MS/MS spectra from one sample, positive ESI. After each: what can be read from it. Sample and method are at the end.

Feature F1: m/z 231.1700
86.096,100 <C5H12N+>
137.059,24
84.081,15 <C5H10N+>
96.044,10 <C5H6NO+>
69.070,7 <C5H9+>
84.959,6
114.066,6
129.102,5 <C6H13N2O+>
-> C11H23N2O3+; most likely C11H22N2O3 as [M+H]+. No structure assigned. Likely class: Carboxylic acids and derivatives. Estimated probability 0.94. Retention time: 0.6 min.

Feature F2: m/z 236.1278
236.128,100 <C13H18NO3+ (precursor)>
105.070,93 <C8H9+>
218.093,43 <C13H14O3+•>
190.123,19 <C12H16NO+ loss of CH2O2>
172.112,6 <C12H14N+ loss of CH2O2 + H2O>
218.114,5
101.059,4 <C5H9O2+>
182.844,4
-> The ion is C13H18NO3+. Likely class: Carboxylic acids and derivatives. Estimated probability 1.00. Retention time: 1.0 min.

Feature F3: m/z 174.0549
146.060,100 <C9H8NO+ loss of CO>
174.055,61 <C10H8NO2+ (precursor)>
-> C10H8NO2+; most likely C10H7NO2 as [M+H]+. No structure assigned. Estimated probability 0.93. Retention time: 1.1 min.
Ranked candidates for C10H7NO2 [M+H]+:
- 2-quinolinecarboxylic acid, O=C(O)c1ccc2ccccc2n1, p=32%
- N-Phenylmaleimide, O=C1C=CC(=O)N1c1ccccc1, p=4%
- something else, p=64%

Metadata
Species: Rattus norvegicus
MS platform: Q Exactive
Preparation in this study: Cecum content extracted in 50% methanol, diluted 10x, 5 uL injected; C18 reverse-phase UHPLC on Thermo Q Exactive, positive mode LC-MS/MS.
Sample: extract: 50% MeOH; material: cecum; setting: site MI; method: C18 reverse phase, positive mode, Q Exactive
Data set: CMI - SEED - Cecum Metabolomics
Accession: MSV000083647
